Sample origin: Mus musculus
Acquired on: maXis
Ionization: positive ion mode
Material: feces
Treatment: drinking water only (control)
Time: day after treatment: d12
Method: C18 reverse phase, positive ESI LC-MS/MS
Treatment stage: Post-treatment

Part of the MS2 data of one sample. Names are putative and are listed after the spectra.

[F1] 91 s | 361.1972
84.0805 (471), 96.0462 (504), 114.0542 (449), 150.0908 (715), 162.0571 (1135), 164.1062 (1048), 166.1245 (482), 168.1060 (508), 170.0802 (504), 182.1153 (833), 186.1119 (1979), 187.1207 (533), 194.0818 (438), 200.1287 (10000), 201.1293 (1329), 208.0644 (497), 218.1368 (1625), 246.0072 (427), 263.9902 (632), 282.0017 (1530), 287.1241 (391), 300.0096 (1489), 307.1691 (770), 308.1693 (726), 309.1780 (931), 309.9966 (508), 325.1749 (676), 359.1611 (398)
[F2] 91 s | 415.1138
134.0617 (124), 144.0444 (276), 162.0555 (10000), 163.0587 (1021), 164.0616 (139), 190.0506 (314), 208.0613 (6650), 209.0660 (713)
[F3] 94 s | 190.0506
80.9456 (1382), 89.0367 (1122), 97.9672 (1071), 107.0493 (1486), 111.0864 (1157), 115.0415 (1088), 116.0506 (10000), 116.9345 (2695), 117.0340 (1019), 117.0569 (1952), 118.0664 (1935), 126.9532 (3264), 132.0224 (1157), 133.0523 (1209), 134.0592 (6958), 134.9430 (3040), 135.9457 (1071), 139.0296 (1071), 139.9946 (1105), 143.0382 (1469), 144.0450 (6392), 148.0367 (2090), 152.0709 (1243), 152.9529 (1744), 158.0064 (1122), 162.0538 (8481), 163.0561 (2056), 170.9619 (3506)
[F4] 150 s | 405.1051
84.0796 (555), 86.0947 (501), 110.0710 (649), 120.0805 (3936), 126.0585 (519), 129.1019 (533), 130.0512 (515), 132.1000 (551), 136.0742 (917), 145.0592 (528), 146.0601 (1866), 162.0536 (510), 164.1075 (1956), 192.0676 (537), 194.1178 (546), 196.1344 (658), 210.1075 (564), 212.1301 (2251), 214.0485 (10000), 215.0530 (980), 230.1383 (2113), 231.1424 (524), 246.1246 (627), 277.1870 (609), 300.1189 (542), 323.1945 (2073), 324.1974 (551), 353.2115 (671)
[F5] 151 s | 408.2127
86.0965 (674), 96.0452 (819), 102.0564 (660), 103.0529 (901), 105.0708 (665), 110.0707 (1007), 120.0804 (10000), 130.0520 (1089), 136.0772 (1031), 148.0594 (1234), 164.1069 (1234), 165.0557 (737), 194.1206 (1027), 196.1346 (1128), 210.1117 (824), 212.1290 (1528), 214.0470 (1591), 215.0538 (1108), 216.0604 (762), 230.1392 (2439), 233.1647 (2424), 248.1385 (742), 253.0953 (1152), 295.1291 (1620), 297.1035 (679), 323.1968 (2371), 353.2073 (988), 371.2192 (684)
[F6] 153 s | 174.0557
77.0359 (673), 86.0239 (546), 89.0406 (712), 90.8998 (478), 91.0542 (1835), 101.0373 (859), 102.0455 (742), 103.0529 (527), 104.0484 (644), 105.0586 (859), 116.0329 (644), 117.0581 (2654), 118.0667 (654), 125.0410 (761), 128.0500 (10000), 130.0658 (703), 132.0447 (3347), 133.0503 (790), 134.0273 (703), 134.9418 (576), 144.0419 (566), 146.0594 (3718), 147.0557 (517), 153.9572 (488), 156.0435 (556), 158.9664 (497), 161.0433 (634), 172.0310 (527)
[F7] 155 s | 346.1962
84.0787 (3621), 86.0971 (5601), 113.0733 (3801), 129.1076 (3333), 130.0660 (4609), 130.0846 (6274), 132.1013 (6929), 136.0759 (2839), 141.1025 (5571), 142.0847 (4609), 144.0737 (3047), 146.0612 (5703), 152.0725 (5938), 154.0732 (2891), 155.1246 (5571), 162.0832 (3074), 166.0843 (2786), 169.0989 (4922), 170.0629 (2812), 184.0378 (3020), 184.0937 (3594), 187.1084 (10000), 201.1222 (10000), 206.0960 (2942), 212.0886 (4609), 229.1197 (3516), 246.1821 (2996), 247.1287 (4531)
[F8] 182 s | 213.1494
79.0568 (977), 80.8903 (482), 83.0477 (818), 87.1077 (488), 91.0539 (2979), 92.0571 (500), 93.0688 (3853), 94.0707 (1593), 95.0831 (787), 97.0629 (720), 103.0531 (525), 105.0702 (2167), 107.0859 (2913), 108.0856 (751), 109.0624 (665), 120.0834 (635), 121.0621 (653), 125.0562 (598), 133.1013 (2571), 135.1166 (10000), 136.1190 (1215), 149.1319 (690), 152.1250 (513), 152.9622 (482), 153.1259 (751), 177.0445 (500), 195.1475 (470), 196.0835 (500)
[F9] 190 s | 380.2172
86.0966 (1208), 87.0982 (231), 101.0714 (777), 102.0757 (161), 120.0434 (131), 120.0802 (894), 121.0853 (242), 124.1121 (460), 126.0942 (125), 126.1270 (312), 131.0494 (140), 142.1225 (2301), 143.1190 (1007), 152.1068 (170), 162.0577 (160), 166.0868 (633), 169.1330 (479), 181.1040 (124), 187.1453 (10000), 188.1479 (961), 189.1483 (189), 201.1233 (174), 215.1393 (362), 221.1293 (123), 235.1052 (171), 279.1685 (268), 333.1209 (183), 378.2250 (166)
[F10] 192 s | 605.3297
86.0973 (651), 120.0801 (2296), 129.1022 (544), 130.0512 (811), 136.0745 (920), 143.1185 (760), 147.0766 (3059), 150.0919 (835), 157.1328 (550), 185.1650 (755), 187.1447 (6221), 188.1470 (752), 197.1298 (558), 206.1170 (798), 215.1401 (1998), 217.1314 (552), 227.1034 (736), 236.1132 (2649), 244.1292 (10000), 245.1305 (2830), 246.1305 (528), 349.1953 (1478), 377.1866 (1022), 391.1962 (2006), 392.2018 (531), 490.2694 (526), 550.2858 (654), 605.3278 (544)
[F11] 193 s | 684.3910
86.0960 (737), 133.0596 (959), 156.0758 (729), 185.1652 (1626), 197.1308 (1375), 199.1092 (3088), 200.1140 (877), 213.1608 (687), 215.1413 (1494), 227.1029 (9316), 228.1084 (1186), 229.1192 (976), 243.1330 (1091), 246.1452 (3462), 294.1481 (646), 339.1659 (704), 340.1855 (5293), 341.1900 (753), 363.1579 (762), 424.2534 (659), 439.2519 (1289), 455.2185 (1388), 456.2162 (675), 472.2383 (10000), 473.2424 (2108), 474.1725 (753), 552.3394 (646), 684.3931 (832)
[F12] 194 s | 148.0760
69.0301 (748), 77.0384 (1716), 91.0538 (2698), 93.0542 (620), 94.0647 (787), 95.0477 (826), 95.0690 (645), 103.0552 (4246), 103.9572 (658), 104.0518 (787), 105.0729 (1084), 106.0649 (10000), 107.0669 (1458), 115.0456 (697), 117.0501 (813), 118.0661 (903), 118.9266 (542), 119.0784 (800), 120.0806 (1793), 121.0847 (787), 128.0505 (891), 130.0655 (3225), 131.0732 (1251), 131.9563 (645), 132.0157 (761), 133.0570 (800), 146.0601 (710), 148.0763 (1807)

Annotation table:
F1 (361.1972): Ion formula C16H29N2O7+; adduct and structure open. (p = 0.93).
Peak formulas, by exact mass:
- 84.0805 C5H10N+
- 114.0542 C5H8NO2+
- 150.0908 C9H12NO+
- 164.1062 C10H14NO+
- 170.0802 C8H12NO3+
- 186.1119 C9H16NO3+
- 194.0818 C10H12NO3+
- 200.1287 C10H18NO3+
- 308.1693 C13H26NO7+ (loss of C3H3N)
- 325.1749 C16H25N2O5+ (loss of 2 H2O)
F2 (415.1138): Ion formula C20H19N2O8+; adduct and structure open.
Peak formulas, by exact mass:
- 162.0555 C9H8NO2+
- 208.0613 C10H10NO4+
F3 (190.0506): C10H8NO3+; most likely C10H7NO3 as [M+H]+. No structure assigned.
Peak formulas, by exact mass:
- 107.0493 C7H7O+ (loss of C3HNO2)
- 116.0506 C8H6N+ (loss of C2H2O3)
- 117.0340 C8H5O+ (loss of C2H3NO2)
- 118.0664 C8H8N+ (loss of C2O3)
- 134.0592 C8H8NO+ (loss of C2O2)
- 144.0450 C9H6NO+ (loss of CH2O2)
- 162.0538 C9H8NO2+ (loss of CO)
F4 (405.1051): Ion formula C20H18N2NaO6+; adduct and structure open. Another ion of the same compound would help confirm this.
Peak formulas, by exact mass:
- 84.0796 C5H10N+
- 120.0805 C8H10N+
- 130.0512 C5H8NO3+
- 136.0742 C6H11NNaO+
- 146.0601 C9H8NO+
- 162.0536 C7H9NNaO2+
- 164.1075 C10H14NO+
F5 (408.2127): C20H30N3O6+; most likely C20H29N3O6 as [M+H]+. No structure assigned. (p = 0.91).
Peak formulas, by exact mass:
- 86.0965 C5H12N+
- 96.0452 C5H6NO+
- 102.0564 C4H8NO2+
- 105.0708 C8H9+
- 110.0707 C5H8N3+
- 120.0804 C8H10N+
- 136.0772 C8H10NO+
- 148.0594 C5H10NO4+
- 164.1069 C10H14NO+
- 165.0557 C9H9O3+
- 196.1346 C11H18NO2+
- 210.1117 C11H16NO3+
- 212.1290 C11H18NO3+
- 214.0470 C7H8N3O5+
- 216.0604 C7H10N3O5+
- 230.1392 C11H20NO4+
- 233.1647 C14H21N2O+
- 248.1385 C13H18N3O2+
- 295.1291 C14H19N2O5+
- 323.1968 C17H27N2O4+ (loss of C3H3NO2)
- 353.2073 C18H29N2O5+ (loss of C2HNO)
Chance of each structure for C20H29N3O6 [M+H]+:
- Leu-Phe-Glu, CC(C)CC(N)C(=O)NC(Cc1ccccc1)C(=O)NC(CCC(=O)O)C(=O)O, p=0.07
- Phe-Leu-Glu, CC(C)CC(NC(=O)C(N)Cc1ccccc1)C(=O)NC(CCC(=O)O)C(=O)O, p=0.07
- something else, p=0.86
F6 (174.0557): Ion formula C10H8NO2+; adduct and structure open. Likely class: Indoles and derivatives. (p = 1.00).
Peak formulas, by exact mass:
- 86.0239 C3H4NO2+ (loss of C7H4)
- 91.0542 C7H7+ (loss of C3HNO2)
- 104.0484 C7H6N+ (loss of C3H2O2)
- 128.0500 C9H6N+ (loss of CH2O2)
- 130.0658 C9H8N+ (loss of CO2)
- 132.0447 C8H6NO+ (loss of C2H2O)
- 146.0594 C9H8NO+ (loss of CO)
- 156.0435 C10H6NO+ (loss of H2O)
Chance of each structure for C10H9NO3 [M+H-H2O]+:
- (2-oxo-2,3-dihydro-1H-indol-3-yl)acetic acid, O=C(O)CC1C(O)=Nc2ccccc21, p=0.30
- something else, p=0.70
F7 (346.1962): Ion formula C15H28N3O6+; adduct and structure open.
Peak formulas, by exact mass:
- 86.0971 C5H12N+
- 130.0660 C9H8N+
- 132.1013 C6H14NO2+
- 136.0759 C8H10NO+
- 141.1025 C7H13N2O+
- 146.0612 C9H8NO+
- 184.0937 C4H14N3O5+
- 187.1084 C8H15N2O3+
- 201.1222 C9H17N2O3+
- 212.0886 C5H14N3O6+
- 229.1197 C10H17N2O4+
- 246.1821 C11H24N3O3+
- 247.1287 C10H19N2O5+ (loss of C5H9NO)
Chance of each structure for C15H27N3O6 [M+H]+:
- Leu-Asp-Val, CC(C)CC(N)C(=O)NC(CC(=O)O)C(=O)NC(C(=O)O)C(C)C, p=0.07
- Val-Asp-Ile, CCC(C)C(NC(=O)C(CC(=O)O)NC(=O)C(N)C(C)C)C(=O)O, p=0.06
- Asp-Ile-Val, CCC(C)C(NC(=O)C(N)CC(=O)O)C(=O)NC(C(=O)O)C(C)C, p=0.05
- Val-Asp-Leu, CC(C)CC(NC(=O)C(CC(=O)O)NC(=O)C(N)C(C)C)C(=O)O, p=0.04
- something else, p=0.78
F8 (213.1494): Ion formula C12H21O3+; adduct and structure open.
Peak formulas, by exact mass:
- 91.0539 C7H7+
- 93.0688 C7H9+
- 103.0531 C8H7+
- 105.0702 C8H9+
- 107.0859 C8H11+
- 133.1013 C10H13+ (loss of C2H8O3)
- 135.1166 C10H15+ (loss of C2H6O3)
- 149.1319 C11H17+ (loss of CH2O2 + H2O)
Chance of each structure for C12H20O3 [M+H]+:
- Dihydrojasmonic Acid, CCCCCC1C(=O)CCC1CC(=O)O, p=0.18
- something else, p=0.82
F9 (380.2172): C19H30N3O5+; most likely C19H29N3O5 as [M+H]+. No structure assigned.
Peak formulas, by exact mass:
- 86.0966 C5H12N+
- 101.0714 C4H9N2O+
- 120.0802 C8H10N+
- 124.1121 C8H14N+
- 142.1225 C8H16NO+
- 143.1190 C7H15N2O+
- 166.0868 C9H12NO2+
- 169.1330 C9H17N2O+
- 187.1453 C9H19N2O2+
Chance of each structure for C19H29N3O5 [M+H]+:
- Thr-Ile-Phe, CCC(C)C(NC(=O)C(N)C(C)O)C(=O)NC(Cc1ccccc1)C(=O)O, p=0.44
- Thr-Leu-Phe, CC(C)CC(NC(=O)C(N)C(C)O)C(=O)NC(Cc1ccccc1)C(=O)O, p=0.07
- something else, p=0.49
F10 (605.3297): C29H45N6O8+; most likely C29H44N6O8 as [M+H]+. No structure assigned. Likely class: Polypeptides.
Peak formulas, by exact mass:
- 86.0973 C5H12N+
- 120.0801 C8H10N+
- 129.1022 C6H13N2O+
- 130.0512 C5H8NO3+
- 143.1185 C7H15N2O+
- 147.0766 C5H11N2O3+
- 150.0919 C9H12NO+
- 157.1328 C8H17N2O+
- 185.1650 C10H21N2O+
- 187.1447 C9H19N2O2+
- 197.1298 C10H17N2O2+
- 206.1170 C12H16NO2+
- 215.1401 C10H19N2O3+
- 244.1292 C10H18N3O4+
- 550.2858 C26H40N5O8+ (loss of C3H5N)
- 605.3278 precursor
Chance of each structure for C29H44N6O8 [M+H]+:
- CCC(C)C(NC(=O)C(N)C(C)O)C(=O)NC(Cc1ccccc1)C(=O)N1CCCC1C(=O)NC(CCC(N)=O)C(=O)O (in silico), p=0.11
- something else, p=0.89
F11 (684.3910): C31H54N7O10+; most likely C31H53N7O10 as [M+H]+. No structure assigned. Likely class: Carboxylic acids and derivatives.
Peak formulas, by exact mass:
- 86.0960 C5H12N+
- 185.1652 C10H21N2O+
- 199.1092 C9H15N2O3+
- 213.1608 C11H21N2O2+
- 684.3931 precursor
F12 (148.0760): Ion formula C9H10NO+; adduct and structure open.
Peak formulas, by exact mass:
- 77.0384 C6H5+ (loss of C3H5NO)
- 91.0538 C7H7+ (loss of C2H3NO)
- 94.0647 C6H8N+ (loss of C3H2O)
- 103.0552 C8H7+ (loss of CH3NO)
- 106.0649 C7H8N+ (loss of C2H2O)
- 118.0661 C8H8N+ (loss of CH2O)
- 120.0806 C8H10N+ (loss of CO)
- 130.0655 C9H8N+ (loss of H2O)
- 148.0763 precursor
